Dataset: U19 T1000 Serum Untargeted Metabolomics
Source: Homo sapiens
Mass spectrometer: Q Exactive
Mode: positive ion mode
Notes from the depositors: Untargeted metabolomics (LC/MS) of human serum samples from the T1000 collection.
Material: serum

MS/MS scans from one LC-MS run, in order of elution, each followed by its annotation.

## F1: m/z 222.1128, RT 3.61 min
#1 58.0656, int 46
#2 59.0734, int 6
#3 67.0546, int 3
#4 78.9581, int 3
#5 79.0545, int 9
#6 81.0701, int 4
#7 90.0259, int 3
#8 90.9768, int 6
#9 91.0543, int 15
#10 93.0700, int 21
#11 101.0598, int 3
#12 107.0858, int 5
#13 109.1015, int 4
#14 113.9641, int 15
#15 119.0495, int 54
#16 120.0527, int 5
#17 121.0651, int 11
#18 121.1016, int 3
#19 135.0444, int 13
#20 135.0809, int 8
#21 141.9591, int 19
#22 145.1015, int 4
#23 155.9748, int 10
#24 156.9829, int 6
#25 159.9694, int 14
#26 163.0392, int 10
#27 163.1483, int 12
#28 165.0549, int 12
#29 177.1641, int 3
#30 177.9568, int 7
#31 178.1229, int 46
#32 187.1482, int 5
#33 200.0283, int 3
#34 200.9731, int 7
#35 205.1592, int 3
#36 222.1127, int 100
Ion formula C12H16NO3+; adduct and structure open. Confidence 1.00.
Annotated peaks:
  m/z 222.1127 C12H16NO3+ precursor
  m/z 178.1229 C11H16NO+ (loss of CO2)
  m/z 165.0549 C9H9O3+ (loss of C3H7N)
  m/z 163.0392 C9H7O3+ (loss of C3H9N)
  m/z 145.1015 C11H13+ (loss of CH3NO3)
  m/z 135.0809 C9H11O+ (loss of C3H5NO2)
  m/z 135.0444 C8H7O2+ (loss of C4H9NO)
  m/z 121.1016 C9H13+ (loss of C3H3NO3)
  m/z 121.0651 C8H9O+ (loss of C4H7NO2)
  m/z 119.0495 C8H7O+ (loss of C4H9NO2)
  m/z 109.1015 C8H13+ (loss of C4H3NO3)
  m/z 107.0858 C8H11+ (loss of C4H5NO3)
  m/z 101.0598 C5H9O2+ (loss of C7H7NO)
  m/z 93.0700 C7H9+ (loss of C5H7NO3)
  m/z 91.0543 C7H7+ (loss of C5H9NO3)
  m/z 81.0701 C6H9+ (loss of C6H7NO3)
  m/z 79.0545 C6H7+ (loss of C6H9NO3)
  m/z 67.0546 C5H7+ (loss of C7H9NO3)
  m/z 58.0656 C3H8N+ (loss of C9H8O3)

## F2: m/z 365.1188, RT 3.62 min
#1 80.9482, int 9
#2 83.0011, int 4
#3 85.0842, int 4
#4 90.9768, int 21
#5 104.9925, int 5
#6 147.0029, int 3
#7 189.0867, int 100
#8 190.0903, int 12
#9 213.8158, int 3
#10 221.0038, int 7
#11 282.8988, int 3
Unassigned.

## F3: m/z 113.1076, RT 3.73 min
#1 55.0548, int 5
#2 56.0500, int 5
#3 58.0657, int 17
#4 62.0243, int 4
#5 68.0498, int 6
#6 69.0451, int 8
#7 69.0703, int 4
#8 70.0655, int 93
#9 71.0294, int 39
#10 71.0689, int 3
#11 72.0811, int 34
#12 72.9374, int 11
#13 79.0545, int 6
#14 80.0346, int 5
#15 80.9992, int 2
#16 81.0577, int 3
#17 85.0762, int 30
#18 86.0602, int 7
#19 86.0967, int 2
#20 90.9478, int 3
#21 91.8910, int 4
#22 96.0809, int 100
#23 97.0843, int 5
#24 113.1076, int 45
Ion formula C6H13N2+; adduct and structure open. Confidence 1.00.
Annotated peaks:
  m/z 113.1076 C6H13N2+ precursor
  m/z 96.0809 C6H10N+ (loss of NH3)
  m/z 85.0762 C4H9N2+ (loss of C2H4)
  m/z 72.0811 C4H10N+ (loss of C2H3N)
  m/z 70.0655 C4H8N+ (loss of C2H5N)
  m/z 69.0451 C3H5N2+ (loss of C3H8)
  m/z 68.0498 C4H6N+ (loss of C2H7N)
  m/z 58.0657 C3H8N+ (loss of C3H5N)
  m/z 56.0500 C3H6N+ (loss of C3H7N)
  m/z 55.0548 C4H7+ (loss of C2H6N2)

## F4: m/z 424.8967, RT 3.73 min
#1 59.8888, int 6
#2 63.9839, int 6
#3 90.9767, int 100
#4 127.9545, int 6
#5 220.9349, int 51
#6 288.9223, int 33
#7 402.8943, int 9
No confident match or formula.

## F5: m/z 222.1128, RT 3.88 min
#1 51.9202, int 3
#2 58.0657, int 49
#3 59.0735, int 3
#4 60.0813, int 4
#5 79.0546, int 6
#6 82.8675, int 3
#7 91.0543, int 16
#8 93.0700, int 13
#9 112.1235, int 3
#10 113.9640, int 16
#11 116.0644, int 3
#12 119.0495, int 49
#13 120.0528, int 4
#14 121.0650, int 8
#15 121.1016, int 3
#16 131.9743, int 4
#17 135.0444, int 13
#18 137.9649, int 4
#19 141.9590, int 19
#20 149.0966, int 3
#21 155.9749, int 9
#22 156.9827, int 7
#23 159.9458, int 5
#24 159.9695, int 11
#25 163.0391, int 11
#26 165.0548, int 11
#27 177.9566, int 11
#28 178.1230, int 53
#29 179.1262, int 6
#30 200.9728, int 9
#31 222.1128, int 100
Ion formula C12H16NO3+; adduct and structure open. Confidence 1.00.
Annotated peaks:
  m/z 222.1128 C12H16NO3+ precursor
  m/z 178.1230 C11H16NO+ (loss of CO2)
  m/z 165.0548 C9H9O3+ (loss of C3H7N)
  m/z 163.0391 C9H7O3+ (loss of C3H9N)
  m/z 149.0966 C10H13O+ (loss of C2H3NO2)
  m/z 135.0444 C8H7O2+ (loss of C4H9NO)
  m/z 121.1016 C9H13+ (loss of C3H3NO3)
  m/z 121.0650 C8H9O+ (loss of C4H7NO2)
  m/z 119.0495 C8H7O+ (loss of C4H9NO2)
  m/z 93.0700 C7H9+ (loss of C5H7NO3)
  m/z 91.0543 C7H7+ (loss of C5H9NO3)
  m/z 79.0546 C6H7+ (loss of C6H9NO3)
  m/z 60.0813 C3H10N+ (loss of C9H6O3)
  m/z 58.0657 C3H8N+ (loss of C9H8O3)

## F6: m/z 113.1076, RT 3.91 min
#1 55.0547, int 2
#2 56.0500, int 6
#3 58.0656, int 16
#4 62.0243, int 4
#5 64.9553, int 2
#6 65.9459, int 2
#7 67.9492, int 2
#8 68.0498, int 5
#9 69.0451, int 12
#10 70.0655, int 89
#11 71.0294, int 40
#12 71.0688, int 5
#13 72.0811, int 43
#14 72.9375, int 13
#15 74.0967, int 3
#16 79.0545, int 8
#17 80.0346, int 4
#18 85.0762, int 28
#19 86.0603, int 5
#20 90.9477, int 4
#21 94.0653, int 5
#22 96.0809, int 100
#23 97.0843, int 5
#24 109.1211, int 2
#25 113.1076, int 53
Ion formula C6H13N2+; adduct and structure open. Confidence 1.00.
Annotated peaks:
  m/z 113.1076 C6H13N2+ precursor
  m/z 96.0809 C6H10N+ (loss of NH3)
  m/z 85.0762 C4H9N2+ (loss of C2H4)
  m/z 72.0811 C4H10N+ (loss of C2H3N)
  m/z 70.0655 C4H8N+ (loss of C2H5N)
  m/z 69.0451 C3H5N2+ (loss of C3H8)
  m/z 68.0498 C4H6N+ (loss of C2H7N)
  m/z 58.0656 C3H8N+ (loss of C3H5N)
  m/z 56.0500 C3H6N+ (loss of C3H7N)

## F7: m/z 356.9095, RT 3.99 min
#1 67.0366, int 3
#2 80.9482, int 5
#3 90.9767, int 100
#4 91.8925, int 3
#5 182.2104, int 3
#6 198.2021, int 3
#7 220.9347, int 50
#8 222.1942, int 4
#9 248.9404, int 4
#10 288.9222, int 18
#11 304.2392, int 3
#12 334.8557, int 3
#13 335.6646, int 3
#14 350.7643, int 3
Unknown.

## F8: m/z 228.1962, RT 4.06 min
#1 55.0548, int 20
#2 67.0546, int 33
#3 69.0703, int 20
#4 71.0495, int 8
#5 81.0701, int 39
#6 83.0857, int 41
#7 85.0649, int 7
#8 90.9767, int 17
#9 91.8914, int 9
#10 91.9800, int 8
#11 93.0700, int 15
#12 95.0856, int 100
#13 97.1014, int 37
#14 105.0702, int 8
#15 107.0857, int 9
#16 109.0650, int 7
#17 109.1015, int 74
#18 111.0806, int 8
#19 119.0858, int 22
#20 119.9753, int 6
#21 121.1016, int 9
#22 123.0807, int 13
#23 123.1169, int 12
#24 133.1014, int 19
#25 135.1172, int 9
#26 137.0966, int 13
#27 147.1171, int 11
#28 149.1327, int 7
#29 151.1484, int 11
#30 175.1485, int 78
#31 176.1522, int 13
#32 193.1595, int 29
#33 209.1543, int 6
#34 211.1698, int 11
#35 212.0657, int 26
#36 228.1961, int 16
Ion formula C13H26NO2+; adduct and structure open. Likely class: Fatty Acyls. Confidence 1.00.
Annotated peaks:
  m/z 228.1961 C13H26NO2+ precursor
  m/z 211.1698 C13H23O2+ (loss of NH3)
  m/z 193.1595 C13H21O+ (loss of H2O + NH3)
  m/z 175.1485 C13H19+ (loss of 2 H2O + NH3)
  m/z 151.1484 C11H19+ (loss of C2H7NO2)
  m/z 149.1327 C11H17+ (loss of C2H9NO2)
  m/z 147.1171 C11H15+ (loss of C2H11NO2)
  m/z 135.1172 C10H15+ (loss of C3H11NO2)
  m/z 133.1014 C10H13+ (loss of C3H13NO2)
  m/z 123.1169 C9H15+ (loss of C4H11NO2)
  m/z 123.0807 C8H11O+ (loss of C5H15NO)
  m/z 121.1016 C9H13+ (loss of C4H13NO2)
  m/z 119.0858 C9H11+ (loss of C4H15NO2)
  m/z 111.0806 C7H11O+ (loss of C6H15NO)
  m/z 109.1015 C8H13+ (loss of C5H13NO2)
  m/z 109.0650 C7H9O+ (loss of C6H17NO)
  m/z 107.0857 C8H11+ (loss of C5H15NO2)
  m/z 105.0702 C8H9+ (loss of C5H17NO2)
  m/z 97.1014 C7H13+ (loss of C6H13NO2)
  m/z 95.0856 C7H11+ (loss of C6H15NO2)
  m/z 93.0700 C7H9+ (loss of C6H17NO2)
  m/z 85.0649 C5H9O+ (loss of C8H17NO)
  m/z 83.0857 C6H11+ (loss of C7H15NO2)
  m/z 81.0701 C6H9+ (loss of C7H17NO2)
  m/z 71.0495 C4H7O+ (loss of C9H19NO)
  m/z 69.0703 C5H9+ (loss of C8H17NO2)
  m/z 67.0546 C5H7+ (loss of C8H19NO2)
  m/z 55.0548 C4H7+ (loss of C9H19NO2)

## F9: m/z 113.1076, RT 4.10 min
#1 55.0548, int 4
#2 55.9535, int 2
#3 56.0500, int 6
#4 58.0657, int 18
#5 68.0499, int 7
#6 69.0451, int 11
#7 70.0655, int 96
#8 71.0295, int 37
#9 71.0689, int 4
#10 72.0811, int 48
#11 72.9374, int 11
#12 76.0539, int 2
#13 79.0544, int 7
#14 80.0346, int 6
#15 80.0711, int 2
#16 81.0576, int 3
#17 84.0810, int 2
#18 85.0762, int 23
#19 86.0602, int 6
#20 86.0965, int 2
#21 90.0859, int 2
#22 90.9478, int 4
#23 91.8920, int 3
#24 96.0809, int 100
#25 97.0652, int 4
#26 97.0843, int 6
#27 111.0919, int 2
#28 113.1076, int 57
Ion formula C6H13N2+; adduct and structure open. Confidence 1.00.
Annotated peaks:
  m/z 113.1076 C6H13N2+ precursor
  m/z 96.0809 C6H10N+ (loss of NH3)
  m/z 85.0762 C4H9N2+ (loss of C2H4)
  m/z 72.0811 C4H10N+ (loss of C2H3N)
  m/z 70.0655 C4H8N+ (loss of C2H5N)
  m/z 69.0451 C3H5N2+ (loss of C3H8)
  m/z 68.0499 C4H6N+ (loss of C2H7N)
  m/z 58.0657 C3H8N+ (loss of C3H5N)
  m/z 56.0500 C3H6N+ (loss of C3H7N)
  m/z 55.0548 C4H7+ (loss of C2H6N2)

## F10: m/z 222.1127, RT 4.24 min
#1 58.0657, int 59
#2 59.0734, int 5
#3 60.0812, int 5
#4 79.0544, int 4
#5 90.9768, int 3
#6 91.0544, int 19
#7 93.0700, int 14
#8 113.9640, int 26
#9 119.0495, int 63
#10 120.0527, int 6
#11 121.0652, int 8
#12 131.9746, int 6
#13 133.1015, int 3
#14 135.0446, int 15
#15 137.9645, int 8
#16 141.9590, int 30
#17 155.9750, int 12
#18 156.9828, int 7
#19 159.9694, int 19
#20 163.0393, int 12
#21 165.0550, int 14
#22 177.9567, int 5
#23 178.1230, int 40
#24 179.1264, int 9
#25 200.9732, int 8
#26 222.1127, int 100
Ion formula C12H16NO3+; adduct and structure open. Confidence 1.00.
Annotated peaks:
  m/z 222.1127 C12H16NO3+ precursor
  m/z 178.1230 C11H16NO+ (loss of CO2)
  m/z 165.0550 C9H9O3+ (loss of C3H7N)
  m/z 163.0393 C9H7O3+ (loss of C3H9N)
  m/z 135.0446 C8H7O2+ (loss of C4H9NO)
  m/z 133.1015 C10H13+ (loss of C2H3NO3)
  m/z 121.0652 C8H9O+ (loss of C4H7NO2)
  m/z 119.0495 C8H7O+ (loss of C4H9NO2)
  m/z 93.0700 C7H9+ (loss of C5H7NO3)
  m/z 91.0544 C7H7+ (loss of C5H9NO3)
  m/z 79.0544 C6H7+ (loss of C6H9NO3)
  m/z 60.0812 C3H10N+ (loss of C9H6O3)
  m/z 58.0657 C3H8N+ (loss of C9H8O3)

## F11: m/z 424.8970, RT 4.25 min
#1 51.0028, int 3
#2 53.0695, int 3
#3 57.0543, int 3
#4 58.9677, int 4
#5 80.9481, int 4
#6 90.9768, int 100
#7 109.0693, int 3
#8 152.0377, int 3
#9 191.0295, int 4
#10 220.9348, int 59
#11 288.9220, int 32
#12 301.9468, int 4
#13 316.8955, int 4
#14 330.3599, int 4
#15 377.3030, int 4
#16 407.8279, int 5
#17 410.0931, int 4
No confident match or formula.

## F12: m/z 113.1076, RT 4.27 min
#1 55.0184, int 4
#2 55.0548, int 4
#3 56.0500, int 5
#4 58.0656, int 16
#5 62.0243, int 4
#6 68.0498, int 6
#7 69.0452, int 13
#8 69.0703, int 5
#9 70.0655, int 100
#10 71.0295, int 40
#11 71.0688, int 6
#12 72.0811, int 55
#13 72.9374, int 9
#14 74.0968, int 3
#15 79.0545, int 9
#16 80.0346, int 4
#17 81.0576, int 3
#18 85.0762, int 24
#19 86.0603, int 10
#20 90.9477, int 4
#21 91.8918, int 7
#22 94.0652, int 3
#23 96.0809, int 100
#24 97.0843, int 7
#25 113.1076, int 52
Ion formula C6H13N2+; adduct and structure open. Confidence 1.00.
Annotated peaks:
  m/z 113.1076 C6H13N2+ precursor
  m/z 96.0809 C6H10N+ (loss of NH3)
  m/z 85.0762 C4H9N2+ (loss of C2H4)
  m/z 72.0811 C4H10N+ (loss of C2H3N)
  m/z 70.0655 C4H8N+ (loss of C2H5N)
  m/z 69.0703 C5H9+ (loss of CH4N2)
  m/z 69.0452 C3H5N2+ (loss of C3H8)
  m/z 68.0498 C4H6N+ (loss of C2H7N)
  m/z 58.0656 C3H8N+ (loss of C3H5N)
  m/z 56.0500 C3H6N+ (loss of C3H7N)
  m/z 55.0548 C4H7+ (loss of C2H6N2)

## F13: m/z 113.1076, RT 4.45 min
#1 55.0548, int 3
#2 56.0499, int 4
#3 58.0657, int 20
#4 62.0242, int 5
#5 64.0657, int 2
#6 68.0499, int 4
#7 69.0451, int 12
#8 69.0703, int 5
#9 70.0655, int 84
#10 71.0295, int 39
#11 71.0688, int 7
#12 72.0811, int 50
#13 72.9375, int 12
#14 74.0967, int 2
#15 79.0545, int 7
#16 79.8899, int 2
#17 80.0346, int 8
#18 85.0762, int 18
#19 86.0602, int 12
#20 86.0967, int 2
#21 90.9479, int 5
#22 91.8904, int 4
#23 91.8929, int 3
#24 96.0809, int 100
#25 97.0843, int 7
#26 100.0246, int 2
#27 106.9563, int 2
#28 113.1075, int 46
Ion formula C6H13N2+; adduct and structure open. Confidence 1.00.
Annotated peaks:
  m/z 113.1075 C6H13N2+ precursor
  m/z 96.0809 C6H10N+ (loss of NH3)
  m/z 85.0762 C4H9N2+ (loss of C2H4)
  m/z 72.0811 C4H10N+ (loss of C2H3N)
  m/z 70.0655 C4H8N+ (loss of C2H5N)
  m/z 69.0703 C5H9+ (loss of CH4N2)
  m/z 69.0451 C3H5N2+ (loss of C3H8)
  m/z 68.0499 C4H6N+ (loss of C2H7N)
  m/z 58.0657 C3H8N+ (loss of C3H5N)
  m/z 56.0499 C3H6N+ (loss of C3H7N)

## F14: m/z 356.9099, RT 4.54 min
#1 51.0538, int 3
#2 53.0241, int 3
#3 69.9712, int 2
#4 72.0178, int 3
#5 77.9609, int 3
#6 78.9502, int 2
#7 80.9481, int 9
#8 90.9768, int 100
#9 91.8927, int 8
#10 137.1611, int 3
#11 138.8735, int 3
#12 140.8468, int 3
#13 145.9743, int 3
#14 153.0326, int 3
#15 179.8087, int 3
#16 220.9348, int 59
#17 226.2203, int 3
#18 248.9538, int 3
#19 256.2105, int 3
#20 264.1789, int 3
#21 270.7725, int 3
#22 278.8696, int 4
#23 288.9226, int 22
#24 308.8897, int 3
Not annotated.

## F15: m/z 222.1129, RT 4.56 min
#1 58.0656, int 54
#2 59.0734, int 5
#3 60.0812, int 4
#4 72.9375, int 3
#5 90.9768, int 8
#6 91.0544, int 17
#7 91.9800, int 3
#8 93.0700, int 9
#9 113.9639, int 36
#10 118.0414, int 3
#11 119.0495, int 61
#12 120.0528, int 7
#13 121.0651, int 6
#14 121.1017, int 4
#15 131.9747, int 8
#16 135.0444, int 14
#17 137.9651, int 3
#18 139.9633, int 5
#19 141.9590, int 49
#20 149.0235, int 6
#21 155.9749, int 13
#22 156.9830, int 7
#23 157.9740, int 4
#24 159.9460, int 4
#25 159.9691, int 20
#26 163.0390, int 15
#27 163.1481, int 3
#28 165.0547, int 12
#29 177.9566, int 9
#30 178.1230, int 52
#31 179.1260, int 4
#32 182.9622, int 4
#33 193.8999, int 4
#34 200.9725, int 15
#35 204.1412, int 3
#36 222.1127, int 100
Ion formula C12H16NO3+; adduct and structure open. Confidence 1.00.
Annotated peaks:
  m/z 222.1127 C12H16NO3+ precursor
  m/z 178.1230 C11H16NO+ (loss of CO2)
  m/z 165.0547 C9H9O3+ (loss of C3H7N)
  m/z 163.0390 C9H7O3+ (loss of C3H9N)
  m/z 149.0235 C8H5O3+ (loss of C4H11N)
  m/z 135.0444 C8H7O2+ (loss of C4H9NO)
  m/z 121.1017 C9H13+ (loss of C3H3NO3)
  m/z 121.0651 C8H9O+ (loss of C4H7NO2)
  m/z 119.0495 C8H7O+ (loss of C4H9NO2)
  m/z 93.0700 C7H9+ (loss of C5H7NO3)
  m/z 91.0544 C7H7+ (loss of C5H9NO3)
  m/z 60.0812 C3H10N+ (loss of C9H6O3)
  m/z 58.0656 C3H8N+ (loss of C9H8O3)

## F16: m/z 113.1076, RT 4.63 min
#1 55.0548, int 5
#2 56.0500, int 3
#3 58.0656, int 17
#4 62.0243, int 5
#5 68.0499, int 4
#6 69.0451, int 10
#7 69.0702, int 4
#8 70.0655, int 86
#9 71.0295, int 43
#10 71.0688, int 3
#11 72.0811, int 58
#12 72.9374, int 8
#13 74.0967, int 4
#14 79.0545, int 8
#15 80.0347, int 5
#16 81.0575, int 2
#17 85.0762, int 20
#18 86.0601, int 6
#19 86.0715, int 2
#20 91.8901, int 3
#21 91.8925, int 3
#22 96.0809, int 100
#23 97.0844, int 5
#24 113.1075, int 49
Ion formula C6H13N2+; adduct and structure open. Confidence 1.00.
Annotated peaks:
  m/z 113.1075 C6H13N2+ precursor
  m/z 96.0809 C6H10N+ (loss of NH3)
  m/z 85.0762 C4H9N2+ (loss of C2H4)
  m/z 74.0967 C4H12N+ (loss of C2HN)
  m/z 72.0811 C4H10N+ (loss of C2H3N)
  m/z 70.0655 C4H8N+ (loss of C2H5N)
  m/z 69.0451 C3H5N2+ (loss of C3H8)
  m/z 68.0499 C4H6N+ (loss of C2H7N)
  m/z 58.0656 C3H8N+ (loss of C3H5N)
  m/z 55.0548 C4H7+ (loss of C2H6N2)

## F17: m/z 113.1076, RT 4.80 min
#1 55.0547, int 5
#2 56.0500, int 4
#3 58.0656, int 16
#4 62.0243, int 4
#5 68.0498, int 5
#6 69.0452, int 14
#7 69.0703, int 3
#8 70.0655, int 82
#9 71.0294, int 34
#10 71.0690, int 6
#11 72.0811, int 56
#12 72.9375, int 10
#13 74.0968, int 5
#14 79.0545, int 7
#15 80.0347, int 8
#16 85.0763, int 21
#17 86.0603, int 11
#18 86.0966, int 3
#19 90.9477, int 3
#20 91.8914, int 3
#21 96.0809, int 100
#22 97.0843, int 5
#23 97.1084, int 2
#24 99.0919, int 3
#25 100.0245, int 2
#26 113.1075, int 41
Ion formula C6H13N2+; adduct and structure open. Confidence 1.00.
Annotated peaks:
  m/z 113.1075 C6H13N2+ precursor
  m/z 96.0809 C6H10N+ (loss of NH3)
  m/z 85.0763 C4H9N2+ (loss of C2H4)
  m/z 74.0968 C4H12N+ (loss of C2HN)
  m/z 72.0811 C4H10N+ (loss of C2H3N)
  m/z 70.0655 C4H8N+ (loss of C2H5N)
  m/z 69.0452 C3H5N2+ (loss of C3H8)
  m/z 68.0498 C4H6N+ (loss of C2H7N)
  m/z 58.0656 C3H8N+ (loss of C3H5N)
  m/z 55.0547 C4H7+ (loss of C2H6N2)

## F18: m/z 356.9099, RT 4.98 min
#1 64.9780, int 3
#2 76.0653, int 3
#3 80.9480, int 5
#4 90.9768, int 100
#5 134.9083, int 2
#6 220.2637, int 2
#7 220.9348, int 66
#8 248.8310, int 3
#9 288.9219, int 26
Unknown.
